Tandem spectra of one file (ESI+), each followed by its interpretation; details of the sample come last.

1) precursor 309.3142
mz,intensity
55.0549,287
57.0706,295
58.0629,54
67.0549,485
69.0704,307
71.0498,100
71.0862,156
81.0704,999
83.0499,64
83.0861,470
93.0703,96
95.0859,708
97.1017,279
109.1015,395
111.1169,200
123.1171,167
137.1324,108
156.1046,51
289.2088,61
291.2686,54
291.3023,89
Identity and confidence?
Composition C21H41O+; not identified further. Estimated probability 0.99. Eluted at 0.1 min.
Annotated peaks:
m/z 55.0549 C4H7+
m/z 57.0706 C4H9+
m/z 67.0549 C5H7+
m/z 69.0704 C5H9+
m/z 71.0498 C4H7O+
m/z 71.0862 C5H11+
m/z 81.0704 C6H9+
m/z 83.0499 C5H7O+
m/z 83.0861 C6H11+
m/z 93.0703 C7H9+
m/z 95.0859 C7H11+
m/z 97.1017 C7H13+
m/z 109.1015 C8H13+
m/z 111.1169 C8H15+ (loss of C13H26O)
m/z 123.1171 C9H15+ (loss of C12H26O)
m/z 137.1324 C10H17+ (loss of C11H24O)

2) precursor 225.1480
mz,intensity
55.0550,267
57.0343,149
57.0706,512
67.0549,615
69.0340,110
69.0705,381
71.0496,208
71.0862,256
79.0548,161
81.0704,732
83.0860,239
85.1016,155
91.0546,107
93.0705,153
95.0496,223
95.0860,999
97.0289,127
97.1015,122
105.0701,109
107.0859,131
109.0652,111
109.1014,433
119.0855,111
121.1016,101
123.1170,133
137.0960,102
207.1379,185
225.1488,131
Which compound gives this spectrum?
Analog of Jasmonic acid (CCC=CCC1C(=O)CCC1CC(=O)O); mass difference +14.0157, +CH2. Formula C13H20O3, [M+H]+. The formula is firmer than the structure. Eluted at 0.1 min.
Annotated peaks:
m/z 55.0550 C4H7+ (loss of C9H14O3)
m/z 57.0343 C3H5O+ (loss of C10H16O2)
m/z 57.0706 C4H9+ (loss of C9H12O3)
m/z 67.0549 C5H7+ (loss of C8H14O3)
m/z 69.0340 C4H5O+ (loss of C9H16O2)
m/z 69.0705 C5H9+ (loss of C8H12O3)
m/z 71.0496 C4H7O+ (loss of C9H14O2)
m/z 71.0862 C5H11+ (loss of C8H10O3)
m/z 79.0548 C6H7+ (loss of C7H14O3)
m/z 81.0704 C6H9+ (loss of C7H12O3)
m/z 83.0860 C6H11+ (loss of C7H10O3)
m/z 91.0546 C7H7+ (loss of C6H14O3)
m/z 93.0705 C7H9+ (loss of C6H12O3)
m/z 95.0496 C6H7O+ (loss of C7H14O2)
m/z 95.0860 C7H11+ (loss of C6H10O3)
m/z 105.0701 C8H9+ (loss of C5H12O3)
m/z 107.0859 C8H11+ (loss of C5H10O3)
m/z 109.0652 C7H9O+ (loss of C6H12O2)
m/z 109.1014 C8H13+ (loss of C5H8O3)
m/z 119.0855 C9H11+ (loss of C4H10O3)
m/z 121.1016 C9H13+ (loss of C4H8O3)
m/z 123.1170 C9H15+ (loss of C4H6O3)
m/z 137.0960 C9H13O+ (loss of C4H8O2)
m/z 225.1488 C13H21O3+ (precursor)

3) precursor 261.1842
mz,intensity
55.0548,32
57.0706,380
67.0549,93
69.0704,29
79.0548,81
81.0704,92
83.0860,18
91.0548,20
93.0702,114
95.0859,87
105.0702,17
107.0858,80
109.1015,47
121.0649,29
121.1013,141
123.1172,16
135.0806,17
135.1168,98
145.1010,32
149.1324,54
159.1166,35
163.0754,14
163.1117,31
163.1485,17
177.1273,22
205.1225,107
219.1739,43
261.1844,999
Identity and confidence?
Composition C17H25O2+; not identified further. Estimated probability 0.99. Eluted at 0.1 min.
Annotated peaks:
m/z 55.0548 C4H7+
m/z 57.0706 C4H9+
m/z 67.0549 C5H7+ (loss of C12H18O2)
m/z 69.0704 C5H9+ (loss of C12H16O2)
m/z 79.0548 C6H7+ (loss of C11H18O2)
m/z 81.0704 C6H9+ (loss of C11H16O2)
m/z 83.0860 C6H11+ (loss of C11H14O2)
m/z 91.0548 C7H7+ (loss of C10H18O2)
m/z 93.0702 C7H9+ (loss of C10H16O2)
m/z 95.0859 C7H11+ (loss of C10H14O2)
m/z 105.0702 C8H9+ (loss of C9H16O2)
m/z 107.0858 C8H11+ (loss of C9H14O2)
m/z 109.1015 C8H13+ (loss of C9H12O2)
m/z 121.0649 C8H9O+ (loss of C9H16O)
m/z 121.1013 C9H13+ (loss of C8H12O2)
m/z 123.1172 C9H15+ (loss of C8H10O2)
m/z 135.0806 C9H11O+ (loss of C8H14O)
m/z 135.1168 C10H15+ (loss of C7H10O2)
m/z 145.1010 C11H13+ (loss of C6H12O2)
m/z 149.1324 C11H17+ (loss of C6H8O2)
m/z 159.1166 C12H15+ (loss of C5H10O2)
m/z 163.1117 C11H15O+ (loss of C6H10O)
m/z 163.1485 C12H19+ (loss of C5H6O2)
m/z 177.1273 C12H17O+ (loss of C5H8O)
m/z 205.1225 C13H17O2+ (loss of C4H8)
m/z 261.1844 C17H25O2+ (precursor)

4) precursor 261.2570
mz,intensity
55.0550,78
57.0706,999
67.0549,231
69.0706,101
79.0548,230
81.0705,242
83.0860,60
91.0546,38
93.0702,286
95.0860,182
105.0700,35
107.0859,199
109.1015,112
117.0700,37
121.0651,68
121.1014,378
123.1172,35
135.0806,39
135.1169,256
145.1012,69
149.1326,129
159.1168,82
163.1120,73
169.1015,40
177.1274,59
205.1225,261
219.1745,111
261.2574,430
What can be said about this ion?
Composition C19H33+; not identified further. Estimated probability 0.98. Eluted at 0.1 min.
Annotated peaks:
m/z 55.0550 C4H7+
m/z 57.0706 C4H9+
m/z 67.0549 C5H7+ (loss of C14H26)
m/z 69.0706 C5H9+ (loss of C14H24)
m/z 79.0548 C6H7+ (loss of C13H26)
m/z 81.0705 C6H9+ (loss of C13H24)
m/z 83.0860 C6H11+ (loss of C13H22)
m/z 93.0702 C7H9+ (loss of C12H24)
m/z 95.0860 C7H11+ (loss of C12H22)
m/z 107.0859 C8H11+ (loss of C11H22)
m/z 109.1015 C8H13+ (loss of C11H20)
m/z 121.1014 C9H13+ (loss of C10H20)
m/z 135.1169 C10H15+ (loss of C9H18)
m/z 149.1326 C11H17+ (loss of C8H16)
m/z 261.2574 C19H33+ (precursor)

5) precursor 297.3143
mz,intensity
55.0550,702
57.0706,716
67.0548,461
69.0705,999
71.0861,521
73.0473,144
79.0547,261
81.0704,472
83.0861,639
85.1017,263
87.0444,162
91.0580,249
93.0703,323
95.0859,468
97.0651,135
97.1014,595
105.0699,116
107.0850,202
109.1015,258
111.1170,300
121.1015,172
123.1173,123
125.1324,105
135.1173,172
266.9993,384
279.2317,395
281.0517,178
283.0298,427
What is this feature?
Composition C20H41O+; not identified further. Estimated probability 1.00. Eluted at 0.1 min.
Annotated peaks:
m/z 55.0550 C4H7+
m/z 57.0706 C4H9+
m/z 67.0548 C5H7+
m/z 69.0705 C5H9+
m/z 71.0861 C5H11+
m/z 81.0704 C6H9+
m/z 83.0861 C6H11+
m/z 85.1017 C6H13+
m/z 95.0859 C7H11+
m/z 97.1014 C7H13+
m/z 109.1015 C8H13+ (loss of C12H28O)
m/z 111.1170 C8H15+ (loss of C12H26O)
m/z 123.1173 C9H15+ (loss of C11H26O)
m/z 125.1324 C9H17+ (loss of C11H24O)
Possible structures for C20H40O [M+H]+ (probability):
30% phytol, CC(=CCO)CCCC(C)CCCC(C)CCCC(C)C
70% none of these

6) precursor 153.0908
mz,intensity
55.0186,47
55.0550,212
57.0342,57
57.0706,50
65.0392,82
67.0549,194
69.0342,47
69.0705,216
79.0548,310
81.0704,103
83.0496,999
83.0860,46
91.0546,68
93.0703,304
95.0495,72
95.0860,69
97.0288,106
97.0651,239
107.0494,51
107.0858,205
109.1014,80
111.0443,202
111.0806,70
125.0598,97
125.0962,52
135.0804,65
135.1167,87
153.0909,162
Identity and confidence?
Composition C9H13O2+; not identified further. Estimated probability 1.00. Eluted at 0.2 min.
Annotated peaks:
m/z 55.0186 C3H3O+ (loss of C6H10O)
m/z 55.0550 C4H7+ (loss of C5H6O2)
m/z 57.0342 C3H5O+ (loss of C6H8O)
m/z 57.0706 C4H9+ (loss of C5H4O2)
m/z 65.0392 C5H5+ (loss of C4H8O2)
m/z 67.0549 C5H7+ (loss of C4H6O2)
m/z 69.0342 C4H5O+ (loss of C5H8O)
m/z 69.0705 C5H9+ (loss of C4H4O2)
m/z 79.0548 C6H7+ (loss of C3H6O2)
m/z 81.0704 C6H9+ (loss of C3H4O2)
m/z 83.0496 C5H7O+ (loss of C4H6O)
m/z 83.0860 C6H11+ (loss of C3H2O2)
m/z 91.0546 C7H7+ (loss of C2H6O2)
m/z 93.0703 C7H9+ (loss of C2H4O2)
m/z 95.0495 C6H7O+ (loss of C3H6O)
m/z 95.0860 C7H11+ (loss of C2H2O2)
m/z 97.0288 C5H5O2+ (loss of C4H8)
m/z 97.0651 C6H9O+ (loss of C3H4O)
m/z 107.0494 C7H7O+ (loss of C2H6O)
m/z 107.0858 C8H11+ (loss of CH2O2)
m/z 109.1014 C8H13+ (loss of CO2)
m/z 111.0443 C6H7O2+ (loss of C3H6)
m/z 111.0806 C7H11O+ (loss of C2H2O)
m/z 125.0598 C7H9O2+ (loss of C2H4)
m/z 125.0962 C8H13O+ (loss of CO)
m/z 135.0804 C9H11O+ (loss of H2O)
m/z 153.0909 C9H13O2+ (precursor)

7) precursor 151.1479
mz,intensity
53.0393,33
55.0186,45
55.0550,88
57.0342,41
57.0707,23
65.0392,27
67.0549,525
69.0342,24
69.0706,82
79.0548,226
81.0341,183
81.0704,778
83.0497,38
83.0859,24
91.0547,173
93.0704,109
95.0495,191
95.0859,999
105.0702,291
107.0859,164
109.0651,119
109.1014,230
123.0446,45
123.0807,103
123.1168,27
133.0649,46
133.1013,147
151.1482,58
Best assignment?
Composition C11H19+; not identified further. Estimated probability 1.00. Eluted at 0.2 min.
Annotated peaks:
m/z 55.0550 C4H7+ (loss of C7H12)
m/z 67.0549 C5H7+ (loss of C6H12)
m/z 69.0706 C5H9+ (loss of C6H10)
m/z 79.0548 C6H7+ (loss of C5H12)
m/z 81.0704 C6H9+ (loss of C5H10)
m/z 93.0704 C7H9+ (loss of C4H10)
m/z 95.0859 C7H11+ (loss of C4H8)
m/z 107.0859 C8H11+ (loss of C3H8)
m/z 109.1014 C8H13+ (loss of C3H6)
m/z 151.1482 C11H19+ (precursor)

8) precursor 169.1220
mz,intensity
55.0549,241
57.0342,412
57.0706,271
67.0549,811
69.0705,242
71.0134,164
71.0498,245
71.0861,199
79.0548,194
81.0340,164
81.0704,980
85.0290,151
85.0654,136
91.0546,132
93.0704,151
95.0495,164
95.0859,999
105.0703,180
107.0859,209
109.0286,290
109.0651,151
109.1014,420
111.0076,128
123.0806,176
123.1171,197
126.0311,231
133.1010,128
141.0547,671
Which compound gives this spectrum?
Composition C10H17O2+; not identified further. Estimated probability 1.00. Eluted at 0.2 min.
Annotated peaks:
m/z 55.0549 C4H7+ (loss of C6H10O2)
m/z 57.0342 C3H5O+ (loss of C7H12O)
m/z 57.0706 C4H9+ (loss of C6H8O2)
m/z 67.0549 C5H7+ (loss of C5H10O2)
m/z 69.0705 C5H9+ (loss of C5H8O2)
m/z 71.0134 C3H3O2+ (loss of C7H14)
m/z 71.0498 C4H7O+ (loss of C6H10O)
m/z 71.0861 C5H11+ (loss of C5H6O2)
m/z 79.0548 C6H7+ (loss of C4H10O2)
m/z 81.0340 C5H5O+ (loss of C5H12O)
m/z 81.0704 C6H9+ (loss of C4H8O2)
m/z 85.0290 C4H5O2+ (loss of C6H12)
m/z 85.0654 C5H9O+ (loss of C5H8O)
m/z 91.0546 C7H7+ (loss of C3H10O2)
m/z 93.0704 C7H9+ (loss of C3H8O2)
m/z 95.0495 C6H7O+ (loss of C4H10O)
m/z 95.0859 C7H11+ (loss of C3H6O2)
m/z 105.0703 C8H9+ (loss of C2H8O2)
m/z 107.0859 C8H11+ (loss of C2H6O2)
m/z 109.0651 C7H9O+ (loss of C3H8O)
m/z 109.1014 C8H13+ (loss of C2H4O2)
m/z 123.0806 C8H11O+ (loss of C2H6O)
m/z 123.1171 C9H15+ (loss of CH2O2)
m/z 133.1010 C10H13+ (loss of 2 H2O)

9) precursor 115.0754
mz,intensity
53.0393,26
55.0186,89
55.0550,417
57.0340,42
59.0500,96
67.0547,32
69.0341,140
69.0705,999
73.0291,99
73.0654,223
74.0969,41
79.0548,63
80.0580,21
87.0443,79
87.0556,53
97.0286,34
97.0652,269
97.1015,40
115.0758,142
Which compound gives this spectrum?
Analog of Mevalolactone (CC1(O)CCOC(=O)C1); mass difference -15.9949, -O. Formula C6H10O2, [M+H]+. Probably one oxygen fewer (a deoxy form); the site is not known. The formula is firmer than the structure. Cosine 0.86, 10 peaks. Eluted at 0.2 min.
Annotated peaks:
m/z 55.0550 C4H7+ (loss of C2H4O2)
m/z 59.0500 C3H7O+ (loss of C3H4O)
m/z 67.0547 C5H7+ (loss of CH4O2)
m/z 69.0341 C4H5O+ (loss of C2H6O)
m/z 69.0705 C5H9+ (loss of CH2O2)
m/z 73.0654 C4H9O+ (loss of C2H2O)
m/z 79.0548 C6H7+ (loss of 2 H2O)
m/z 87.0443 C4H7O2+ (loss of C2H4)
m/z 97.0652 C6H9O+ (loss of H2O)
m/z 115.0758 C6H11O2+ (precursor)

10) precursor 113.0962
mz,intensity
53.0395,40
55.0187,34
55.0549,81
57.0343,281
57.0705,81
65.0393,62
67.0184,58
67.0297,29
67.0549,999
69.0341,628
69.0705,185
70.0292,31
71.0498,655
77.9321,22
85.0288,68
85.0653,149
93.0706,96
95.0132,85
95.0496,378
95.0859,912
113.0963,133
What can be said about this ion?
Composition C7H13O+; not identified further. Likely class: Organooxygen compounds. Estimated probability 1.00. Eluted at 0.2 min.
Annotated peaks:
m/z 53.0395 C4H5+ (loss of C3H8O)
m/z 55.0549 C4H7+ (loss of C3H6O)
m/z 57.0343 C3H5O+ (loss of C4H8)
m/z 57.0705 C4H9+ (loss of C3H4O)
m/z 65.0393 C5H5+ (loss of C2H8O)
m/z 67.0549 C5H7+ (loss of C2H6O)
m/z 69.0341 C4H5O+ (loss of C3H8)
m/z 69.0705 C5H9+ (loss of C2H4O)
m/z 71.0498 C4H7O+ (loss of C3H6)
m/z 85.0653 C5H9O+ (loss of C2H4)
m/z 95.0859 C7H11+ (loss of H2O)
m/z 113.0963 C7H13O+ (precursor)

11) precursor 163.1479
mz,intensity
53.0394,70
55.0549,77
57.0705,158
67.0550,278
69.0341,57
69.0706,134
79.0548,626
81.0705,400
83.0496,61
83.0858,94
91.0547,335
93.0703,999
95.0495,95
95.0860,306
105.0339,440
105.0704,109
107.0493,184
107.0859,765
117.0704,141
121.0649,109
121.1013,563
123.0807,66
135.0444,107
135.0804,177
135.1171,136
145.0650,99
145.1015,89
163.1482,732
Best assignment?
Composition C12H19+; not identified further. Estimated probability 1.00. Eluted at 0.2 min.
Annotated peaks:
m/z 53.0394 C4H5+ (loss of C8H14)
m/z 55.0549 C4H7+ (loss of C8H12)
m/z 57.0705 C4H9+ (loss of C8H10)
m/z 67.0550 C5H7+ (loss of C7H12)
m/z 69.0706 C5H9+ (loss of C7H10)
m/z 79.0548 C6H7+ (loss of C6H12)
m/z 81.0705 C6H9+ (loss of C6H10)
m/z 83.0858 C6H11+ (loss of C6H8)
m/z 91.0547 C7H7+ (loss of C5H12)
m/z 93.0703 C7H9+ (loss of C5H10)
m/z 95.0860 C7H11+ (loss of C5H8)
m/z 105.0704 C8H9+ (loss of C4H10)
m/z 107.0859 C8H11+ (loss of C4H8)
m/z 121.1013 C9H13+ (loss of C3H6)
m/z 135.1171 C10H15+ (loss of C2H4)
m/z 163.1482 C12H19+ (precursor)

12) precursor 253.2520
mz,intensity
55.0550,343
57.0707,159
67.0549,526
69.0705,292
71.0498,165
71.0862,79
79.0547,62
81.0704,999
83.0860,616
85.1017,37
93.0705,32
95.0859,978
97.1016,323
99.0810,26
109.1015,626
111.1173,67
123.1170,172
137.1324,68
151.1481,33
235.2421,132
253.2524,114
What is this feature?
Composition C17H33O+; not identified further. Estimated probability 1.00. Eluted at 0.2 min.
Annotated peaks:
m/z 55.0550 C4H7+ (loss of C13H26O)
m/z 57.0707 C4H9+ (loss of C13H24O)
m/z 67.0549 C5H7+ (loss of C12H26O)
m/z 69.0705 C5H9+ (loss of C12H24O)
m/z 71.0498 C4H7O+ (loss of C13H26)
m/z 71.0862 C5H11+ (loss of C12H22O)
m/z 79.0547 C6H7+ (loss of C11H26O)
m/z 81.0704 C6H9+ (loss of C11H24O)
m/z 83.0860 C6H11+ (loss of C11H22O)
m/z 95.0859 C7H11+ (loss of C10H22O)
m/z 97.1016 C7H13+ (loss of C10H20O)
m/z 109.1015 C8H13+ (loss of C9H20O)
m/z 111.1173 C8H15+ (loss of C9H18O)
m/z 123.1170 C9H15+ (loss of C8H18O)
m/z 137.1324 C10H17+ (loss of C7H16O)
m/z 235.2421 C17H31+ (loss of H2O)
m/z 253.2524 C17H33O+ (precursor)

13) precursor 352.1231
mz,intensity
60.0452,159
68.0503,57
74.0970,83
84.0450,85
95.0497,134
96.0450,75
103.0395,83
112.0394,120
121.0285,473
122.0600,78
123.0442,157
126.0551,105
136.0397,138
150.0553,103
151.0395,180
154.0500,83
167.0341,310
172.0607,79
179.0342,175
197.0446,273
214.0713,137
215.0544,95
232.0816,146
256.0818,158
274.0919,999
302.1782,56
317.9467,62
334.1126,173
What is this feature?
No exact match. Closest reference: Aceneuramic acid, CC(=O)NC(C(O)CC(=O)C(=O)O)C(O)C(O)C(O)CO ([M+H]+ 310.1133), shifted by +42.0106 (+C2H2O). Formula C13H21NO10, [M+H]+. The scaffold is a hypothesis. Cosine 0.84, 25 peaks. Eluted at 0.5 min.
Annotated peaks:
m/z 60.0452 C2H6NO+
m/z 68.0503 C4H6N+
m/z 84.0450 C4H6NO+
m/z 95.0497 C6H7O+
m/z 96.0450 C5H6NO+
m/z 103.0395 C4H7O3+
m/z 112.0394 C5H6NO2+
m/z 121.0285 C7H5O2+
m/z 122.0600 C7H8NO+
m/z 123.0442 C7H7O2+
m/z 126.0551 C6H8NO2+
m/z 136.0397 C7H6NO2+
m/z 150.0553 C8H8NO2+
m/z 151.0395 C8H7O3+
m/z 154.0500 C7H8NO3+ (loss of C6H14O7)
m/z 167.0341 C8H7O4+ (loss of C5H15NO6)
m/z 172.0607 C7H10NO4+ (loss of C6H12O6)
m/z 179.0342 C9H7O4+ (loss of C4H15NO6)
m/z 214.0713 C9H12NO5+ (loss of C4H10O5)
m/z 232.0816 C9H14NO6+ (loss of C4H8O4)
m/z 256.0818 C11H14NO6+ (loss of C2H8O4)
m/z 274.0919 C11H16NO7+ (loss of C2H6O3)

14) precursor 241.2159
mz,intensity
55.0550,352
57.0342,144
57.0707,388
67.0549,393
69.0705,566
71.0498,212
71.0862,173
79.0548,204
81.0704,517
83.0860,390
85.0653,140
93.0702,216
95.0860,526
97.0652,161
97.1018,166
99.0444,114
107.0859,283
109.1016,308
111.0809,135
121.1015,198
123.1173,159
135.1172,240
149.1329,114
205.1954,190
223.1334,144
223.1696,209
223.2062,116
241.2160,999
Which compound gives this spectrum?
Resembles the [M+H-H2O]+ spectrum of 16-hydroxypalmitic acid (O=C(O)CCCCCCCCCCCCCCCO, m/z 255.2319); the precursor differs by -CH2. That gives C15H29O2+. The link is tentative. Eluted at 0.6 min.
Annotated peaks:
m/z 55.0550 C4H7+ (loss of C11H22O2)
m/z 57.0342 C3H5O+ (loss of C12H24O)
m/z 57.0707 C4H9+ (loss of C11H20O2)
m/z 67.0549 C5H7+ (loss of C10H22O2)
m/z 69.0705 C5H9+ (loss of C10H20O2)
m/z 71.0498 C4H7O+ (loss of C11H22O)
m/z 71.0862 C5H11+ (loss of C10H18O2)
m/z 79.0548 C6H7+ (loss of C9H22O2)
m/z 81.0704 C6H9+ (loss of C9H20O2)
m/z 83.0860 C6H11+ (loss of C9H18O2)
m/z 85.0653 C5H9O+ (loss of C10H20O)
m/z 93.0702 C7H9+ (loss of C8H20O2)
m/z 95.0860 C7H11+ (loss of C8H18O2)
m/z 97.0652 C6H9O+ (loss of C9H20O)
m/z 97.1018 C7H13+ (loss of C8H16O2)
m/z 107.0859 C8H11+ (loss of C7H18O2)
m/z 109.1016 C8H13+ (loss of C7H16O2)
m/z 111.0809 C7H11O+ (loss of C8H18O)
m/z 121.1015 C9H13+ (loss of C6H16O2)
m/z 123.1173 C9H15+ (loss of C6H14O2)
m/z 205.1954 C15H25+ (loss of 2 H2O)
m/z 223.2062 C15H27O+ (loss of H2O)
m/z 241.2160 C15H29O2+ (precursor)

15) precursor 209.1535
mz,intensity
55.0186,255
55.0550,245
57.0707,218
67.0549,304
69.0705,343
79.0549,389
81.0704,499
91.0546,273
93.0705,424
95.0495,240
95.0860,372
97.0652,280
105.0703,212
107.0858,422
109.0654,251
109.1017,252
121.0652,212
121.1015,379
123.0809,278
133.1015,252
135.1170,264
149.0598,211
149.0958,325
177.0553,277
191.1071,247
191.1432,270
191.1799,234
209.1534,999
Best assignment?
Composition C13H21O2+; not identified further. Estimated probability 1.00. Eluted at 0.6 min.
Annotated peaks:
m/z 55.0186 C3H3O+ (loss of C10H18O)
m/z 55.0550 C4H7+ (loss of C9H14O2)
m/z 57.0707 C4H9+ (loss of C9H12O2)
m/z 67.0549 C5H7+ (loss of C8H14O2)
m/z 69.0705 C5H9+ (loss of C8H12O2)
m/z 79.0549 C6H7+ (loss of C7H14O2)
m/z 81.0704 C6H9+ (loss of C7H12O2)
m/z 91.0546 C7H7+ (loss of C6H14O2)
m/z 93.0705 C7H9+ (loss of C6H12O2)
m/z 95.0495 C6H7O+ (loss of C7H14O)
m/z 95.0860 C7H11+ (loss of C6H10O2)
m/z 97.0652 C6H9O+ (loss of C7H12O)
m/z 105.0703 C8H9+ (loss of C5H12O2)
m/z 107.0858 C8H11+ (loss of C5H10O2)
m/z 109.0654 C7H9O+ (loss of C6H12O)
m/z 109.1017 C8H13+ (loss of C5H8O2)
m/z 121.0652 C8H9O+ (loss of C5H12O)
m/z 121.1015 C9H13+ (loss of C4H8O2)
m/z 123.0809 C8H11O+ (loss of C5H10O)
m/z 133.1015 C10H13+ (loss of C3H8O2)
m/z 135.1170 C10H15+ (loss of C3H6O2)
m/z 149.0958 C10H13O+ (loss of C3H8O)
m/z 191.1432 C13H19O+ (loss of H2O)
m/z 209.1534 C13H21O2+ (precursor)

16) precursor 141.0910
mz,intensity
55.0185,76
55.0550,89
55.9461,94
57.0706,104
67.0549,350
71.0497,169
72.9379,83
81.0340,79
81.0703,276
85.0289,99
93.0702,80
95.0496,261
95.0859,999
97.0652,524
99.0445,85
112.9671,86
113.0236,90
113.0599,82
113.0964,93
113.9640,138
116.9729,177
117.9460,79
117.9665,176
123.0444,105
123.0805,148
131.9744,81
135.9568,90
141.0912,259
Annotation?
Composition C8H13O2+; not identified further. Estimated probability 1.00. Eluted at 0.6 min.
Annotated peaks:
m/z 55.0185 C3H3O+ (loss of C5H10O)
m/z 55.0550 C4H7+ (loss of C4H6O2)
m/z 57.0706 C4H9+ (loss of C4H4O2)
m/z 67.0549 C5H7+ (loss of C3H6O2)
m/z 71.0497 C4H7O+ (loss of C4H6O)
m/z 81.0340 C5H5O+ (loss of C3H8O)
m/z 81.0703 C6H9+ (loss of C2H4O2)
m/z 85.0289 C4H5O2+ (loss of C4H8)
m/z 93.0702 C7H9+ (loss of CH4O2)
m/z 95.0496 C6H7O+ (loss of C2H6O)
m/z 95.0859 C7H11+ (loss of CH2O2)
m/z 97.0652 C6H9O+ (loss of C2H4O)
m/z 99.0445 C5H7O2+ (loss of C3H6)
m/z 113.0599 C6H9O2+ (loss of C2H4)
m/z 113.0964 C7H13O+ (loss of CO)
m/z 123.0805 C8H11O+ (loss of H2O)
m/z 141.0912 C8H13O2+ (precursor)

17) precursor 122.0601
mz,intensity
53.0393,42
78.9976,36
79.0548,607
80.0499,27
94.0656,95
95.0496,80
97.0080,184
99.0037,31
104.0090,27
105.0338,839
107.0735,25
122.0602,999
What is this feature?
Composition C7H8NO+; not identified further. Estimated probability 1.00. Eluted at 0.8 min.
Annotated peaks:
m/z 53.0393 C4H5+ (loss of C3H3NO)
m/z 79.0548 C6H7+ (loss of HNCO)
m/z 94.0656 C6H8N+ (loss of CO)
m/z 95.0496 C6H7O+ (loss of HCN)
m/z 105.0338 C7H5O+ (loss of NH3)
m/z 122.0602 C7H8NO+ (precursor)

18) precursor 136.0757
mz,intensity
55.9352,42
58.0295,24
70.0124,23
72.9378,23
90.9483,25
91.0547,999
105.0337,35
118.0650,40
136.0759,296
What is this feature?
Composition C8H10NO+; not identified further. Likely class: Benzene and substituted derivatives. Estimated probability 1.00. Eluted at 0.9 min.
Annotated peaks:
m/z 91.0547 C7H7+ (loss of CH3NO)
m/z 136.0759 C8H10NO+ (precursor)

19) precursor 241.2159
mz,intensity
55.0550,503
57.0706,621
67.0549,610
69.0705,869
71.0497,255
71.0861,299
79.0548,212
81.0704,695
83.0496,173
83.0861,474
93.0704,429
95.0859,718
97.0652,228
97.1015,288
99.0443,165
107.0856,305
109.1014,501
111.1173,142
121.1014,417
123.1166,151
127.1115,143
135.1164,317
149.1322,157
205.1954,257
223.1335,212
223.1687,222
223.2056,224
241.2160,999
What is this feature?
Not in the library, but it fragments like FA 16:1 offset by -14.0157 = -CH2. Formula C15H28O2, [M+H]+. Reads as one CH2 fewer (demethylated form or lower homolog). Treat the relationship as a lead only. Eluted at 0.9 min.
Annotated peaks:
m/z 55.0550 C4H7+ (loss of C11H22O2)
m/z 57.0706 C4H9+ (loss of C11H20O2)
m/z 67.0549 C5H7+ (loss of C10H22O2)
m/z 69.0705 C5H9+ (loss of C10H20O2)
m/z 71.0497 C4H7O+ (loss of C11H22O)
m/z 71.0861 C5H11+ (loss of C10H18O2)
m/z 79.0548 C6H7+ (loss of C9H22O2)
m/z 81.0704 C6H9+ (loss of C9H20O2)
m/z 83.0496 C5H7O+ (loss of C10H22O)
m/z 83.0861 C6H11+ (loss of C9H18O2)
m/z 93.0704 C7H9+ (loss of C8H20O2)
m/z 95.0859 C7H11+ (loss of C8H18O2)
m/z 97.0652 C6H9O+ (loss of C9H20O)
m/z 97.1015 C7H13+ (loss of C8H16O2)
m/z 107.0856 C8H11+ (loss of C7H18O2)
m/z 109.1014 C8H13+ (loss of C7H16O2)
m/z 111.1173 C8H15+ (loss of C7H14O2)
m/z 121.1014 C9H13+ (loss of C6H16O2)
m/z 123.1166 C9H15+ (loss of C6H14O2)
m/z 127.1115 C8H15O+ (loss of C7H14O)
m/z 223.2056 C15H27O+ (loss of H2O)
m/z 241.2160 C15H29O2+ (precursor)

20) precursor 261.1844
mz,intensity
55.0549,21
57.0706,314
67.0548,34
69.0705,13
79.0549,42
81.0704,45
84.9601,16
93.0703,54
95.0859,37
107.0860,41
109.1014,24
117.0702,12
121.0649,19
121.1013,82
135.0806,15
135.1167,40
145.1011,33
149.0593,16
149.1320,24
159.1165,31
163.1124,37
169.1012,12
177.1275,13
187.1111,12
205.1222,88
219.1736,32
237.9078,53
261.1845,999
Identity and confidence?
Composition C17H25O2+; not identified further. Estimated probability 0.99. Eluted at 1.0 min.
Annotated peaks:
m/z 55.0549 C4H7+
m/z 57.0706 C4H9+
m/z 67.0548 C5H7+ (loss of C12H18O2)
m/z 69.0705 C5H9+ (loss of C12H16O2)
m/z 79.0549 C6H7+ (loss of C11H18O2)
m/z 81.0704 C6H9+ (loss of C11H16O2)
m/z 93.0703 C7H9+ (loss of C10H16O2)
m/z 95.0859 C7H11+ (loss of C10H14O2)
m/z 107.0860 C8H11+ (loss of C9H14O2)
m/z 109.1014 C8H13+ (loss of C9H12O2)
m/z 121.0649 C8H9O+ (loss of C9H16O)
m/z 121.1013 C9H13+ (loss of C8H12O2)
m/z 135.0806 C9H11O+ (loss of C8H14O)
m/z 135.1167 C10H15+ (loss of C7H10O2)
m/z 145.1011 C11H13+ (loss of C6H12O2)
m/z 149.0593 C9H9O2+ (loss of C8H16)
m/z 149.1320 C11H17+ (loss of C6H8O2)
m/z 159.1165 C12H15+ (loss of C5H10O2)
m/z 163.1124 C11H15O+ (loss of C6H10O)
m/z 177.1275 C12H17O+ (loss of C5H8O)
m/z 205.1222 C13H17O2+ (loss of C4H8)
m/z 261.1845 C17H25O2+ (precursor)

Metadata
Mass spectrometer: Q Exactive Plus
Sample metadata: method: C8 column, positive mode, Q Exactive Plus; run type: standard
Project: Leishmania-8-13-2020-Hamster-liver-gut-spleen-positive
